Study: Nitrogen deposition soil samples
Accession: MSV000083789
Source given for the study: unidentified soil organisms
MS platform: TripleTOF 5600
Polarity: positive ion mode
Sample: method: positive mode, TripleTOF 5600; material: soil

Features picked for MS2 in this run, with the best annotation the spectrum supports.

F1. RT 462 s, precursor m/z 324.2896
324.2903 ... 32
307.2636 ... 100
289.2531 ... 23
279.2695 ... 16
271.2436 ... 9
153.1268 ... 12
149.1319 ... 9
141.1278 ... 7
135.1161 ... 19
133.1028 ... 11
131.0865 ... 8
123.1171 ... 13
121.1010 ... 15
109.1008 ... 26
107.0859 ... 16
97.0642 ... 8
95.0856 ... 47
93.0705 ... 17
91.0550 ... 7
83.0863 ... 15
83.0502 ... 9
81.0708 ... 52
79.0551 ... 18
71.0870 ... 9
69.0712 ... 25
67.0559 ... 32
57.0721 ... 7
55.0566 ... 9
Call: Composition C20H38NO2+; not identified further.
Peak formulas, by exact mass: 79.0551: C6H7+ | 81.0708: C6H9+ | 83.0502: C5H7O+ | 83.0863: C6H11+ | 91.0550: C7H7+ | 93.0705: C7H9+ | 95.0856: C7H11+ | 97.0642: C6H9O+ | 107.0859: C8H11+ | 109.1008: C8H13+ | 121.1010: C9H13+ | 123.1171: C9H15+ | 131.0865: C10H11+ | 135.1161: C10H15+ | 141.1278: C9H17O+ | 149.1319: C11H17+ | 153.1268: C10H17O+ | 271.2436: C20H31+ loss of 2 H2O + NH3 | 279.2695: C19H35O+ loss of CH3NO | 289.2531: C20H33O+ loss of H2O + NH3 | 307.2636: C20H35O2+ loss of NH3 | 324.2903: precursor

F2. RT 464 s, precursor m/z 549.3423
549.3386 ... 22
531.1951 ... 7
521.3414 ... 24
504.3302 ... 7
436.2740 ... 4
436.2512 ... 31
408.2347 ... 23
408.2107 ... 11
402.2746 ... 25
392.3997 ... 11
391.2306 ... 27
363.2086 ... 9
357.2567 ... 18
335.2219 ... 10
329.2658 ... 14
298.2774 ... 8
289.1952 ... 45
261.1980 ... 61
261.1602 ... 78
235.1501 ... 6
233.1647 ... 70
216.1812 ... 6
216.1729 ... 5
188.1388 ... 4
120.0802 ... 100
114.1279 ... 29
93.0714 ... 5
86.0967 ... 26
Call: Likely formula C32H44N4O4 ([M+H]+, ion C32H45N4O4+). Likely class: Carboxylic acids and derivatives.
Peak formulas, by exact mass: 86.0967: C5H12N+ | 114.1279: C7H16N+ | 120.0802: C8H10N+ | 188.1388: C8H18N3O2+ | 233.1647: C14H21N2O+ | 261.1602: C15H21N2O2+ | 261.1980: C16H25N2O+ | 289.1952: C22H25+ | 357.2567: C27H33+ | 363.2086: C23H27N2O2+ | 391.2306: C29H29N+• | 402.2746: C23H36N3O3+ | 408.2107: C29H28O2+• | 408.2347: C29H30NO+ | 436.2740: C30H34N3+ | 549.3386: precursor

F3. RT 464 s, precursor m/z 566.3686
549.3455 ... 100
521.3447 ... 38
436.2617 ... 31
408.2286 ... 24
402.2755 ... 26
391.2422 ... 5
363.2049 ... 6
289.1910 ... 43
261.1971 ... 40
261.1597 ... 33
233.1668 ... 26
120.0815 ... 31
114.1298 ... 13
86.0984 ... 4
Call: Composition C32H48N5O4+; not identified further.
Peak formulas, by exact mass: 120.0815: C8H10N+ | 261.1597: C15H21N2O2+ | 261.1971: C16H25N2O+ | 289.1910: C17H25N2O2+ | 402.2755: C23H36N3O3+ | 408.2286: C24H30N3O3+ | 549.3455: C32H45N4O4+ loss of NH3

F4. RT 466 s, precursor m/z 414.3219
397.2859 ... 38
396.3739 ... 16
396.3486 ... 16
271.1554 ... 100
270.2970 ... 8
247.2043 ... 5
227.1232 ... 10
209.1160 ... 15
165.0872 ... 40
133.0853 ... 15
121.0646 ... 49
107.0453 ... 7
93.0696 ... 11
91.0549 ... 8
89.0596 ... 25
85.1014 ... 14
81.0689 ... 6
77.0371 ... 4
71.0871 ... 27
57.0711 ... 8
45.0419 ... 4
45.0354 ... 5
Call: Likely formula C23H40O5 ([M+NH4]+, ion C23H44NO5+).
Structure candidates for C23H40O5 [M+NH4]+, most likely first: CCCCCCC(C)(C)c1ccc(OCCOCCOCCOCCO)cc1 (0.34) | nonoxynol 4, CCCCCCCCCc1ccc(OCCOCCOCCOCCO)cc1 (0.06) | none of these (0.60)
Peak formulas, by exact mass: 81.0689: C6H9+ | 85.1014: C6H13+ | 91.0549: C7H7+ | 93.0696: C7H9+ | 121.0646: C8H9O+ | 209.1160: C12H17O3+ | 271.1554: C14H23O5+

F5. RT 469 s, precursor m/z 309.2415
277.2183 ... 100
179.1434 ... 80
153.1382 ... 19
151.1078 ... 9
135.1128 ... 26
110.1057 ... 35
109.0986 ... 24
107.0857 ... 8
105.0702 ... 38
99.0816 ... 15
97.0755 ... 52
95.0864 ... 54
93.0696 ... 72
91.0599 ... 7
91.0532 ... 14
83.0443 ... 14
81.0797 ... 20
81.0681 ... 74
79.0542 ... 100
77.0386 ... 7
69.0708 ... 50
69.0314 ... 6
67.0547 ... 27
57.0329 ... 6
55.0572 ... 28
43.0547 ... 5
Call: Composition C19H33O3+; not identified further.
Peak formulas, by exact mass: 43.0547: C3H7+ | 57.0329: C3H5O+ | 67.0547: C5H7+ | 69.0708: C5H9+ | 77.0386: C6H5+ | 79.0542: C6H7+ | 93.0696: C7H9+ | 95.0864: C7H11+ | 105.0702: C8H9+ | 107.0857: C8H11+ | 179.1434: C12H19O+ | 277.2183: C18H29O2+ loss of CH4O

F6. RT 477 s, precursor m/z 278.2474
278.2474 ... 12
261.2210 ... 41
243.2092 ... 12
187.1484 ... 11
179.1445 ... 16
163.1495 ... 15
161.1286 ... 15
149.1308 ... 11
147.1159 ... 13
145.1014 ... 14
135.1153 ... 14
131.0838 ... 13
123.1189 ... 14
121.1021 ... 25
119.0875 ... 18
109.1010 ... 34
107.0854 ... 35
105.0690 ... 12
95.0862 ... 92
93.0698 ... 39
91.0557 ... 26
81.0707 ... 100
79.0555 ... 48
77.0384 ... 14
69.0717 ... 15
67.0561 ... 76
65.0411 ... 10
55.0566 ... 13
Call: Composition C18H32NO+; not identified further. Likely class: Fatty Acyls.
Peak formulas, by exact mass: 77.0384: C6H5+ | 81.0707: C6H9+ | 93.0698: C7H9+ | 95.0862: C7H11+ | 105.0690: C8H9+ | 107.0854: C8H11+ | 109.1010: C8H13+ | 121.1021: C9H13+ | 145.1014: C11H13+ | 147.1159: C11H15+ | 261.2210: C18H29O+ loss of NH3 | 278.2474: precursor

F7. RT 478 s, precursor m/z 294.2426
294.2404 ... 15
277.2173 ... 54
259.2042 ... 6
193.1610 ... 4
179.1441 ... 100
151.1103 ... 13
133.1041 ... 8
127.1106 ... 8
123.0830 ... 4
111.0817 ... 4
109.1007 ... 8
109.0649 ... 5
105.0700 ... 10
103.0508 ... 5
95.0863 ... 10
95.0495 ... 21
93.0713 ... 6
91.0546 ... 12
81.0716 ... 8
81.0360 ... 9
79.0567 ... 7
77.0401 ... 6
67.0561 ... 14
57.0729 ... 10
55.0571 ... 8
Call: Composition C18H32NO2+; not identified further.
Peak formulas, by exact mass: 91.0546: C7H7+ | 95.0495: C6H7O+ | 95.0863: C7H11+ | 105.0700: C8H9+ | 109.0649: C7H9O+ | 109.1007: C8H13+ | 111.0817: C7H11O+ | 179.1441: C12H19O+ | 259.2042: C18H27O+ loss of H2O + NH3 | 277.2173: C18H29O2+ loss of NH3 | 294.2404: precursor

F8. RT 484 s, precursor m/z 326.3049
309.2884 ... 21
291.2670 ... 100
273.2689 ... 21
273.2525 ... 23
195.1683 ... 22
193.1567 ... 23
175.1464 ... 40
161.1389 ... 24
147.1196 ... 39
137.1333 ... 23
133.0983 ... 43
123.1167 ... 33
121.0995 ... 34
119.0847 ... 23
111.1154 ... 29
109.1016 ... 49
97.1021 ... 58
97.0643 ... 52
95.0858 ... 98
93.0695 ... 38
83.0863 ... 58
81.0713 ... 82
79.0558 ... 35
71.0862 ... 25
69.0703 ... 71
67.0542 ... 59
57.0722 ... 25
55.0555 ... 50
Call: Composition C20H40NO2+; not identified further.
Peak formulas, by exact mass: 67.0542: C5H7+ | 69.0703: C5H9+ | 71.0862: C5H11+ | 83.0863: C6H11+ | 93.0695: C7H9+ | 95.0858: C7H11+ | 97.0643: C6H9O+ | 97.1021: C7H13+ | 109.1016: C8H13+ | 119.0847: C9H11+ | 123.1167: C9H15+ | 137.1333: C10H17+ | 291.2670: C20H35O+ loss of H2O + NH3

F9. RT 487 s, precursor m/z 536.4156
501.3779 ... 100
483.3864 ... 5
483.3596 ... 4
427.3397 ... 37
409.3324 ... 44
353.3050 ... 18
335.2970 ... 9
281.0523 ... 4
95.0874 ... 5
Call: Likely formula C28H54O8 ([M+NH4]+, ion C28H58NO8+).
Structure candidates for C28H54O8 [M+NH4]+, most likely first: O=C(CCCCCCCCCCCCCCCCCCCCC(=O)OCC(O)CO)OCC(O)CO (in silico) (0.15) | O=C(CCCCCCCCCCCCCCCCCCCCC(=O)OC(CO)CO)OC(CO)CO (in silico) (0.05) | CC(C)CCCCCCCCCCCCCCCC(CC(=O)OCC(O)CO)C(=O)OCC(O)CO (0.05) | none of these (0.75)
Peak formulas, by exact mass: 409.3324: C25H45O4+ | 427.3397: C25H47O5+ | 501.3779: C28H53O7+ loss of H2O + NH3

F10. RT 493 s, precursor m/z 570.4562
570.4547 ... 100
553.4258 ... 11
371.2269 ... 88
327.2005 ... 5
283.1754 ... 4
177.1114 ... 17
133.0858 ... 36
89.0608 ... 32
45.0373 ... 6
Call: Likely formula C29H60O9 ([M+NH4]+, ion C29H64NO9+).
Structure candidates for C29H60O9 [M+NH4]+, most likely first: CCCCCCCCCCCC(C)OCCOCCOCCOCCOCCOCCOCCOCCO (0.23) | CCCCCCCCCCCCCOCCOCCOCCOCCOCCOCCOCCOCCO (0.06) | CCCCCCC(CCCCCC)OCCOCCOCCOCCOCCOCCOCCOCCO (in silico) (0.03) | none of these (0.68)
Peak formulas, by exact mass: 89.0608: C4H9O2+ | 133.0858: C6H13O3+ | 177.1114: C8H17O4+ | 283.1754: C12H27O7+ | 327.2005: C14H31O8+ | 371.2269: C16H35O9+ | 570.4547: precursor

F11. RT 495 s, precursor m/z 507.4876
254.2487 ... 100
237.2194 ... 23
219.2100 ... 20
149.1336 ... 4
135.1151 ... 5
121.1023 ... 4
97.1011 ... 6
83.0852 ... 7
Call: Composition C32H63N2O2+; not identified further.
Peak formulas, by exact mass: 83.0852: C6H11+ | 97.1011: C7H13+ | 121.1023: C9H13+ | 149.1336: C11H17+ | 219.2100: C16H27+ | 254.2487: C16H32NO+

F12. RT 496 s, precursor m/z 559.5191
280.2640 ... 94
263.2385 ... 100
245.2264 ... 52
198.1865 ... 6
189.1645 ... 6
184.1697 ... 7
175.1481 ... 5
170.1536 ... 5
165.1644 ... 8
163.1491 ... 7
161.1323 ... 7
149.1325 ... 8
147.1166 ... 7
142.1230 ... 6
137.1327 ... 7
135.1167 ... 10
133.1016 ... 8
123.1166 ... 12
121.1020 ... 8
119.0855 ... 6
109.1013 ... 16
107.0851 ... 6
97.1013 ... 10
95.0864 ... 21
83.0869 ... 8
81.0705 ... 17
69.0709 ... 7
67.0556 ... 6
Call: Composition C36H67N2O2+; not identified further.
Peak formulas, by exact mass: 69.0709: C5H9+ | 81.0705: C6H9+ | 95.0864: C7H11+ | 97.1013: C7H13+ | 107.0851: C8H11+ | 109.1013: C8H13+ | 119.0855: C9H11+ | 121.1020: C9H13+ | 123.1166: C9H15+ | 133.1016: C10H13+ | 135.1167: C10H15+ | 137.1327: C10H17+ | 142.1230: C8H16NO+ | 147.1166: C11H15+ | 149.1325: C11H17+ | 161.1323: C12H17+ | 163.1491: C12H19+ | 165.1644: C12H21+ | 170.1536: C10H20NO+ | 175.1481: C13H19+ | 184.1697: C11H22NO+ | 189.1645: C14H21+ | 198.1865: C12H24NO+ | 245.2264: C18H29+ | 263.2385: C18H31O+ | 280.2640: C18H34NO+

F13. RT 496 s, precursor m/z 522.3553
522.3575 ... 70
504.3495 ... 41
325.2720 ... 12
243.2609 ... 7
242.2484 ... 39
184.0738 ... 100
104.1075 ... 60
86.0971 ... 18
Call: Level 3: LPC 18:1 | C26H52NO7P | [M+H]+. Double-bond position and branching are not determined.
Peak formulas, by exact mass: 86.0971: C5H12N+ | 104.1075: C5H14NO+ | 184.0738: C5H15NO4P+ | 242.2484: C15H32NO+ | 325.2720: C20H37O3+ | 522.3575: precursor

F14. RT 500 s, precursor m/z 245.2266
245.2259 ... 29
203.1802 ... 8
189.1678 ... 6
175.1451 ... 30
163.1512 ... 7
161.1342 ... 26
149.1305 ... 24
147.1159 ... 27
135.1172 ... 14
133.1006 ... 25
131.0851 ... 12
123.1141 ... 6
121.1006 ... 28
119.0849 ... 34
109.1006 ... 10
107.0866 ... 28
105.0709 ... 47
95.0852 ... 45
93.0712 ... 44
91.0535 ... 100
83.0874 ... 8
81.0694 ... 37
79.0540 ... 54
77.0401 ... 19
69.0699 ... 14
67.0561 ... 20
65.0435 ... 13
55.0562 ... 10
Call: Composition C18H29+; not identified further.
Peak formulas, by exact mass: 69.0699: C5H9+ | 79.0540: C6H7+ | 81.0694: C6H9+ | 91.0535: C7H7+ | 95.0852: C7H11+ | 105.0709: C8H9+ | 107.0866: C8H11+ | 109.1006: C8H13+ | 119.0849: C9H11+ | 121.1006: C9H13+ | 131.0851: C10H11+ | 133.1006: C10H13+ | 135.1172: C10H15+ | 147.1159: C11H15+ loss of C7H14 | 203.1802: C15H23+ loss of C3H6 | 245.2259: precursor

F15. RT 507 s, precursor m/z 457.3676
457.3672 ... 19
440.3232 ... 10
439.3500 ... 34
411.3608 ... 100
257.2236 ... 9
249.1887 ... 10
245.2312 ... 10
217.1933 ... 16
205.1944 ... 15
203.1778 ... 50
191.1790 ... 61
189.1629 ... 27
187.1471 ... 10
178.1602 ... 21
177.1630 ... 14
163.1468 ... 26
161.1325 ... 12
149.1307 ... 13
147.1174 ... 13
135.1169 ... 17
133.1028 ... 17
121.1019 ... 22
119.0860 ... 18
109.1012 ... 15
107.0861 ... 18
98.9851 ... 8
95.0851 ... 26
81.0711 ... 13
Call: Likely formula C30H48O3 ([M+H]+, ion C30H49O3+).
Structure candidates for C30H48O3 [M+H]+, most likely first: Oleanolic acid, CC1(C)CCC2(C(=O)O)CCC3(C)C(=CCC4C5(C)CCC(O)C(C)(C)C5CCC43C)C2C1 (0.30) | Ursolic acid, CC1CCC2(C(=O)O)CCC3(C)C(=CCC4C5(C)CCC(O)C(C)(C)C5CCC43C)C2C1C (0.15) | CC(C)=C1CCC2(C(=O)O)CCC3(C)C(CCC4C5(C)CCC(O)C(C)(C)C5CCC43C)C12 (0.08) | 28-oxoallobetulin, CC1(C)CCC23CCC4(C)C(CCC5C6(C)CCC(O)C(C)(C)C6CCC54C)C2C1OC3=O (0.04) | Maprounic acid, CC1(C)CCC2(C(=O)O)CC=C3C(C)(CCC4C3(C)CCC3C(C)(C)C(O)CCC43C)C2C1 (0.03) | none of these (0.40)
Peak formulas, by exact mass: 95.0851: C7H11+ | 107.0861: C8H11+ | 109.1012: C8H13+ | 119.0860: C9H11+ | 121.1019: C9H13+ | 135.1169: C10H15+ | 147.1174: C11H15+ | 161.1325: C12H17+ | 177.1630: C13H21+ | 187.1471: C14H19+ | 189.1629: C14H21+ | 191.1790: C14H23+ | 205.1944: C15H25+ | 411.3608: C29H47O+ loss of CH2O2 | 457.3672: precursor

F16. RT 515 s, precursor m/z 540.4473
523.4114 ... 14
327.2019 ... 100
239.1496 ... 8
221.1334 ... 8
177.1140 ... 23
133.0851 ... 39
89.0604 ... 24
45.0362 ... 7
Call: Composition C28H62NO8+; not identified further.
Peak formulas, by exact mass: 239.1496: C10H23O6+ | 327.2019: C14H31O8+

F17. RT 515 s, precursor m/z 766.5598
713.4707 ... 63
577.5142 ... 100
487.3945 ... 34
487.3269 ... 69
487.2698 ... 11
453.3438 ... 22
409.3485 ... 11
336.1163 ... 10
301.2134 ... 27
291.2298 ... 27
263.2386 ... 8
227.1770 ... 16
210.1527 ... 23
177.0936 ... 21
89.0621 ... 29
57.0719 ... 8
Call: phosphatidylglycerol (or its isomer BMP); PG 34:1; C40H77O10P; [M+NH4]+.
Peak formulas, by exact mass: 263.2386: C18H31O+ | 409.3485: C29H45O+ | 487.2698: C21H44O10P+ | 487.3945: C28H56O4P+

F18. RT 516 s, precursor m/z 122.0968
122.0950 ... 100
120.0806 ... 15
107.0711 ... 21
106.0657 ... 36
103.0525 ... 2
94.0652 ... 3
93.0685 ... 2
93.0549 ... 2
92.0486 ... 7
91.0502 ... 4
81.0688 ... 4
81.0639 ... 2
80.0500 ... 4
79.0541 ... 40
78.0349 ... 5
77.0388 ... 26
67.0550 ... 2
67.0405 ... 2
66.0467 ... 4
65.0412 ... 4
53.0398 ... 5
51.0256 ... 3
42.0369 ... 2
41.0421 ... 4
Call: Likely formula C8H11N ([M+H]+, ion C8H12N+).
Structure candidates for C8H11N [M+H]+, most likely first: 2,4,6-Trimethylpyridine, Cc1cc(C)nc(C)c1 (0.28) | 2,3,6-trimethylpyridine, Cc1ccc(C)c(C)n1 (0.06) | 2,3,5-Trimethylpyridine, Cc1cnc(C)c(C)c1 (0.04) | none of these (0.62)
Peak formulas, by exact mass: 67.0550: C5H7+ loss of C3H5N | 77.0388: C6H5+ loss of C2H7N | 78.0349: C5H4N+ loss of C3H8 | 79.0541: C6H7+ loss of C2H5N | 80.0500: C5H6N+ loss of C3H6 | 92.0486: C6H6N+ loss of C2H6 | 94.0652: C6H8N+ loss of C2H4 | 106.0657: C7H8N+ loss of CH4

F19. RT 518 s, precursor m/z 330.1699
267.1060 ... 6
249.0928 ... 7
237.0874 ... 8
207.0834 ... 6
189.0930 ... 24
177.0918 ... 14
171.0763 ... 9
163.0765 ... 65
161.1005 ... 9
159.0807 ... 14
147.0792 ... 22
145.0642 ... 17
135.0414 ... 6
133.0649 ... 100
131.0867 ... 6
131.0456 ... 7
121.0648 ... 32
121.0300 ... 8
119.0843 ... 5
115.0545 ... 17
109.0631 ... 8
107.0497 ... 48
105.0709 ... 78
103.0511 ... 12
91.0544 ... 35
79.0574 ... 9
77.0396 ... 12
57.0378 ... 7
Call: Tentative: 2,2`-{Methylenebis[(4,1-phenylene)oxymethylene]}bis(oxirane) (C19H20O4, [M+NH4]+), c1cc(OCC2CO2)ccc1Cc1ccc(OCC2CO2)cc1, or a close isomer.
Peak formulas, by exact mass: 77.0396: C6H5+ | 91.0544: C7H7+ | 107.0497: C7H7O+ | 115.0545: C9H7+ | 121.0648: C8H9O+ | 133.0649: C9H9O+ | 145.0642: C10H9O+ | 159.0807: C11H11O+ | 163.0765: C10H11O2+ | 249.0928: C17H13O2+ loss of C2H11NO2

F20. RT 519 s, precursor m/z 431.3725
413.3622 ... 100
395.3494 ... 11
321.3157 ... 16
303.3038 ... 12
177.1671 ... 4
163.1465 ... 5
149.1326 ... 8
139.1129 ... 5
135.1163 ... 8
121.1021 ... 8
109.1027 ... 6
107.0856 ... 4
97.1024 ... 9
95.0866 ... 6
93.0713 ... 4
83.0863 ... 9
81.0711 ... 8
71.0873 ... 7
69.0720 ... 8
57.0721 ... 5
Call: Likely formula C25H50O5 ([M+H]+, ion C25H51O5+).
Peak formulas, by exact mass: 83.0863: C6H11+ | 95.0866: C7H11+ | 107.0856: C8H11+ | 121.1021: C9H13+ | 135.1163: C10H15+ | 139.1129: C9H15O+ | 149.1326: C11H17+ | 303.3038: C22H39+ | 321.3157: C22H41O+ | 413.3622: C25H49O4+ loss of H2O

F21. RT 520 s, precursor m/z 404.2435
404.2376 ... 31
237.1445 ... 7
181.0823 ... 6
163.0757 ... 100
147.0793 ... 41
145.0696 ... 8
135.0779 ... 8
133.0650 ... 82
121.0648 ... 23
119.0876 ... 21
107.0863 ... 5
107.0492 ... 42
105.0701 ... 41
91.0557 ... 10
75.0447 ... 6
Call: Composition C23H34NO5+; not identified further.
Peak formulas, by exact mass: 75.0447: C3H7O2+ | 105.0701: C8H9+ | 107.0492: C7H7O+ | 107.0863: C8H11+ | 121.0648: C8H9O+ | 133.0650: C9H9O+ | 163.0757: C10H11O2+

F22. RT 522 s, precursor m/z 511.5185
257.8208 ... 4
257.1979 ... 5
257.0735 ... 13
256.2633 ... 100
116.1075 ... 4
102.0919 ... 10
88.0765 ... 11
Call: Composition C32H67N2O2+; not identified further.
Peak formulas, by exact mass: 88.0765: C4H10NO+ | 102.0919: C5H12NO+ | 116.1075: C6H14NO+ | 256.2633: C16H34NO+
